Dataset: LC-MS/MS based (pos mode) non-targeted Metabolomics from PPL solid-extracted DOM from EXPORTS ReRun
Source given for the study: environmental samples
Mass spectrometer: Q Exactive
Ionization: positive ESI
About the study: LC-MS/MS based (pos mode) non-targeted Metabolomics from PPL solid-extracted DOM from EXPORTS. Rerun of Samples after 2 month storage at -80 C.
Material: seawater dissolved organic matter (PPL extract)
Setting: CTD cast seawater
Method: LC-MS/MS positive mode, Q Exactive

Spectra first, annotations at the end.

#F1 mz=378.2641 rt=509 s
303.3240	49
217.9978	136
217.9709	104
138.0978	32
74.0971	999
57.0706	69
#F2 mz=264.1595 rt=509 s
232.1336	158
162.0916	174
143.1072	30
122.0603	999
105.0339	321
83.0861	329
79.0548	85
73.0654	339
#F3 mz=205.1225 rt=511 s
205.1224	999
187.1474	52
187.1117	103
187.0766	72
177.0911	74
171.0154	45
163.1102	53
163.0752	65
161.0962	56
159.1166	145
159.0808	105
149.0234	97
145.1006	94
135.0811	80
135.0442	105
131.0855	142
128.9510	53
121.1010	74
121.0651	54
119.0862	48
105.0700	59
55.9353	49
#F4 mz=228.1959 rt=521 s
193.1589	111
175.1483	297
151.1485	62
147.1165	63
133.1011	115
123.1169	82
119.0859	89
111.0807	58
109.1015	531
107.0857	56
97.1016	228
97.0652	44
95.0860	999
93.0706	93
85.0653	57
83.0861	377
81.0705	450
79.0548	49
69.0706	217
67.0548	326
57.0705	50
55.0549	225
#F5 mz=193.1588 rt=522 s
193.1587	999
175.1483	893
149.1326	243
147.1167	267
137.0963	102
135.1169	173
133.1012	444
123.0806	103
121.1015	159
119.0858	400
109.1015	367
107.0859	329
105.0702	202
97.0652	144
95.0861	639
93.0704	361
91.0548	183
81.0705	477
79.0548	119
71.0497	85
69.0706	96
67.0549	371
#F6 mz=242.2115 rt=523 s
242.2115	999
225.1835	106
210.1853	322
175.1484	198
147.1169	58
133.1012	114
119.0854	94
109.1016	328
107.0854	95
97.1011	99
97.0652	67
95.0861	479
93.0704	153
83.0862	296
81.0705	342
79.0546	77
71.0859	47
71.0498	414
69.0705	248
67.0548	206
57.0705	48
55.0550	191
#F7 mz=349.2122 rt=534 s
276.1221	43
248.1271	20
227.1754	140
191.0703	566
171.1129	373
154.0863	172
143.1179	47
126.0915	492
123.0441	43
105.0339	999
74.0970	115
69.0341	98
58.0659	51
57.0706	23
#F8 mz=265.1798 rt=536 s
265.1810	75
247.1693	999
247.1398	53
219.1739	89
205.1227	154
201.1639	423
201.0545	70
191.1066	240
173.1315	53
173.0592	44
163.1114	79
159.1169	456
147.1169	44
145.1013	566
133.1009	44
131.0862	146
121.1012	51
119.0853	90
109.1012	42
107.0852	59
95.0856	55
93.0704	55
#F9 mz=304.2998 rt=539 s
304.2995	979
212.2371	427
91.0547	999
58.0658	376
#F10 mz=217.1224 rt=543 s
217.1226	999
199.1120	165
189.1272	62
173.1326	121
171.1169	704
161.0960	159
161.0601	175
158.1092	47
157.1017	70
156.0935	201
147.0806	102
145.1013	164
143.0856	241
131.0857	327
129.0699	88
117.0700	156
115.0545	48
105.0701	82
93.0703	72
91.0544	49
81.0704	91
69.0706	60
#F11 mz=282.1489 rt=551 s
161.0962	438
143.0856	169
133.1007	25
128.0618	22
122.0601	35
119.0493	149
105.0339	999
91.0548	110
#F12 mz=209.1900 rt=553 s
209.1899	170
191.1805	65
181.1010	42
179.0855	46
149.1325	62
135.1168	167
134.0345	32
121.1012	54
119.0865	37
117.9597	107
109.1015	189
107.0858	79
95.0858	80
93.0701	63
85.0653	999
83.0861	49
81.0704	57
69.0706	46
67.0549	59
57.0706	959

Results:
F1 (378.2641): The ion is C22H36NO4+. Estimated probability 1.00.
Ranked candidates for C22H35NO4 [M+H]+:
  p-nitrophenyl palmitate, CCCCCCCCCCCCCCCC(=O)Oc1ccc([N+](=O)[O-])cc1, p=0.08
  pentadecyl 4-nitrobenzoate, CCCCCCCCCCCCCCCOC(=O)c1ccc([N+](=O)[O-])cc1, p=0.03
  none of these, p=0.89
Assigned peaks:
  m/z 74.0971 C4H12N+
  m/z 57.0706 C4H9+
F2 (264.1595): The ion is C15H22NO3+. Class: Benzene and substituted derivatives.
Assigned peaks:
  m/z 232.1336 C14H18NO2+ loss of CH4O
  m/z 162.0916 C10H12NO+
  m/z 122.0603 C7H8NO+
  m/z 105.0339 C7H5O+
  m/z 83.0861 C6H11+
  m/z 79.0548 C6H7+
  m/z 73.0654 C4H9O+
F3 (205.1225): The ion is C13H17O2+. Estimated probability 0.98.
Ranked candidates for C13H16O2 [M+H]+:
  10-methylidenetricyclo[7.2.1.01,6]dodecane-2,8-dione, C=C1CC23CC1C(=O)CC2CCCC3=O, p=0.17
  8a-prop-2-enyl-3,4,7,8-tetrahydro-2H-naphthalene-1,6-dione, C=CCC12CCC(=O)C=C1CCCC2=O, p=0.07
  C#CC1(O)CCCC2=CC(=O)CCC21C, p=0.06
  none of these, p=0.70
Assigned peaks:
  m/z 205.1224 C13H17O2+ precursor
  m/z 187.1117 C13H15O+ loss of H2O
  m/z 177.0911 C11H13O2+ loss of C2H4
  m/z 163.0752 C10H11O2+ loss of C3H6
  m/z 161.0962 C11H13O+ loss of C2H4O
  m/z 159.1166 C12H15+ loss of CH2O2
  m/z 159.0808 C11H11O+ loss of C2H6O
  m/z 135.0811 C9H11O+ loss of C4H6O
  m/z 135.0442 C8H7O2+ loss of C5H10
  m/z 131.0855 C10H11+ loss of C3H6O2
  m/z 121.1010 C9H13+ loss of C4H4O2
  m/z 121.0651 C8H9O+ loss of C5H8O
  m/z 119.0862 C9H11+ loss of C4H6O2
  m/z 105.0700 C8H9+
F4 (228.1959): The ion is C13H26NO2+.
Assigned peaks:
  m/z 193.1589 C13H21O+ loss of H2O + NH3
  m/z 175.1483 C13H19+ loss of 2 H2O + NH3
  m/z 151.1485 C11H19+ loss of C2H7NO2
  m/z 147.1165 C11H15+ loss of C2H11NO2
  m/z 133.1011 C10H13+ loss of C3H13NO2
  m/z 123.1169 C9H15+
  m/z 119.0859 C9H11+
  m/z 111.0807 C7H11O+
  m/z 109.1015 C8H13+
  m/z 107.0857 C8H11+
  m/z 97.1016 C7H13+
  m/z 97.0652 C6H9O+
  m/z 95.0860 C7H11+
  m/z 93.0706 C7H9+
  m/z 85.0653 C5H9O+
  m/z 83.0861 C6H11+
  m/z 81.0705 C6H9+
  m/z 79.0548 C6H7+
  m/z 69.0706 C5H9+
  m/z 67.0548 C5H7+
  m/z 57.0705 C4H9+
  m/z 55.0549 C4H7+
F5 (193.1588): The ion is C13H21O+. Possibly formed in the source. Estimated probability 1.00.
Assigned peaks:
  m/z 193.1587 C13H21O+ precursor
  m/z 175.1483 C13H19+ loss of H2O
  m/z 149.1326 C11H17+ loss of C2H4O
  m/z 147.1167 C11H15+ loss of C2H6O
  m/z 137.0963 C9H13O+ loss of C4H8
  m/z 135.1169 C10H15+ loss of C3H6O
  m/z 133.1012 C10H13+ loss of C3H8O
  m/z 123.0806 C8H11O+ loss of C5H10
  m/z 121.1015 C9H13+ loss of C4H8O
  m/z 119.0858 C9H11+ loss of C4H10O
  m/z 109.1015 C8H13+ loss of C5H8O
  m/z 107.0859 C8H11+ loss of C5H10O
  m/z 105.0702 C8H9+ loss of C5H12O
  m/z 97.0652 C6H9O+ loss of C7H12
  m/z 95.0861 C7H11+ loss of C6H10O
  m/z 93.0704 C7H9+
  m/z 91.0548 C7H7+
  m/z 81.0705 C6H9+
  m/z 79.0548 C6H7+
  m/z 71.0497 C4H7O+
  m/z 69.0706 C5H9+
  m/z 67.0549 C5H7+
F6 (242.2115): Ion C14H28NO2+, likely [M+H]+ of C14H27NO2; structure open.
Ranked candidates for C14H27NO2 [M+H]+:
  methyl (Z)-13-aminotridec-8-enoate, COC(=O)CCCCCCC=CCCCCN, p=0.41
  none of these, p=0.59
Assigned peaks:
  m/z 242.2115 C14H28NO2+ precursor
  m/z 210.1853 C13H24NO+ loss of CH4O
  m/z 175.1484 C13H19+ loss of CH9NO2
  m/z 147.1169 C11H15+ loss of C3H13NO2
  m/z 133.1012 C10H13+
  m/z 119.0854 C9H11+
  m/z 109.1016 C8H13+
  m/z 107.0854 C8H11+
  m/z 97.1011 C7H13+
  m/z 97.0652 C6H9O+
  m/z 95.0861 C7H11+
  m/z 93.0704 C7H9+
  m/z 83.0862 C6H11+
  m/z 81.0705 C6H9+
  m/z 79.0546 C6H7+
  m/z 71.0859 C5H11+
  m/z 71.0498 C4H7O+
  m/z 69.0705 C5H9+
  m/z 67.0548 C5H7+
  m/z 57.0705 C4H9+
  m/z 55.0550 C4H7+
F7 (349.2122): Ion C19H29N2O4+, likely [M+H]+ of C19H28N2O4; structure open.
Assigned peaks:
  m/z 227.1754 C12H23N2O2+
  m/z 191.0703 C11H11O3+
  m/z 171.1129 C8H15N2O2+
  m/z 154.0863 C8H12NO2+
  m/z 143.1179 C7H15N2O+
  m/z 126.0915 C7H12NO+
  m/z 123.0441 C7H7O2+
  m/z 105.0339 C7H5O+
  m/z 74.0970 C4H12N+
  m/z 69.0341 C4H5O+
  m/z 58.0659 C3H8N+
F8 (265.1798): Ion C16H25O3+, likely [M+H]+ of C16H24O3; structure open. Estimated probability 0.89.
Assigned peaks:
  m/z 265.1810 C16H25O3+ precursor
  m/z 247.1693 C16H23O2+ loss of H2O
  m/z 205.1227 C13H17O2+ loss of C3H8O
  m/z 201.1639 C15H21+ loss of CH2O2 + H2O
  m/z 191.1066 C12H15O2+ loss of C4H10O
  m/z 163.1114 C11H15O+
  m/z 159.1169 C12H15+
  m/z 147.1169 C11H15+
  m/z 145.1013 C11H13+
  m/z 133.1009 C10H13+
  m/z 131.0862 C10H11+
  m/z 121.1012 C9H13+
  m/z 119.0853 C9H11+
  m/z 109.1012 C8H13+
  m/z 107.0852 C8H11+
  m/z 95.0856 C7H11+
  m/z 93.0704 C7H9+
F9 (304.2998): [M]+ of C21H38N: Benzododecinium, CCCCCCCCCCCC[N+](C)(C)Cc1ccccc1, or an isomer much like it. Class: Benzene and substituted derivatives. Estimated probability 0.97.
Ranked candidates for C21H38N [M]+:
  Benzododecinium, CCCCCCCCCCCC[N+](C)(C)Cc1ccccc1, p=0.97
  none of these, p=0.03
Assigned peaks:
  m/z 304.2995 C21H38N+ precursor
  m/z 212.2371 C14H30N+ loss of C7H8
  m/z 91.0547 C7H7+
  m/z 58.0658 C3H8N+
F10 (217.1224): The ion is C14H17O2+. Estimated probability 1.00.
Assigned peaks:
  m/z 217.1226 C14H17O2+ precursor
  m/z 199.1120 C14H15O+ loss of H2O
  m/z 189.1272 C13H17O+ loss of CO
  m/z 173.1326 C13H17+ loss of CO2
  m/z 171.1169 C13H15+ loss of CH2O2
  m/z 161.0960 C11H13O+ loss of C3H4O
  m/z 161.0601 C10H9O2+ loss of C4H8
  m/z 157.1017 C12H13+ loss of C2H4O2
  m/z 156.0935 C12H12+•
  m/z 147.0806 C10H11O+ loss of C4H6O
  m/z 145.1013 C11H13+ loss of C3H4O2
  m/z 143.0856 C11H11+ loss of C3H6O2
  m/z 131.0857 C10H11+ loss of C4H6O2
  m/z 129.0699 C10H9+ loss of C4H8O2
  m/z 117.0700 C9H9+
  m/z 115.0545 C9H7+
  m/z 105.0701 C8H9+
  m/z 93.0703 C7H9+
  m/z 91.0544 C7H7+
  m/z 81.0704 C6H9+
  m/z 69.0706 C5H9+
F11 (282.1489): The ion is C18H20NO2+. Estimated probability 1.00.
Assigned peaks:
  m/z 161.0962 C11H13O+
  m/z 143.0856 C11H11+
  m/z 119.0493 C8H7O+
  m/z 105.0339 C7H5O+
  m/z 91.0548 C7H7+
F12 (209.1900): The ion is C14H25O+. Estimated probability 1.00.
Ranked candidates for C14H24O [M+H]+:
  7,11-dimethyldodeca-6,10-dien-5-one, CCCCC(=O)C=C(C)CCC=C(C)C, p=0.21
  2,6,10-trimethylundeca-5,9-dien-4-one, CC(C)=CCCC(C)=CC(=O)CC(C)C, p=0.03
  none of these, p=0.76
Assigned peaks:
  m/z 209.1899 C14H25O+ precursor
  m/z 191.1805 C14H23+ loss of H2O
  m/z 149.1325 C11H17+ loss of C3H8O
  m/z 135.1168 C10H15+ loss of C4H10O
  m/z 121.1012 C9H13+ loss of C5H12O
  m/z 109.1015 C8H13+
  m/z 107.0858 C8H11+
  m/z 95.0858 C7H11+
  m/z 93.0701 C7H9+
  m/z 85.0653 C5H9O+
  m/z 83.0861 C6H11+
  m/z 81.0704 C6H9+
  m/z 69.0706 C5H9+
  m/z 67.0549 C5H7+
  m/z 57.0706 C4H9+
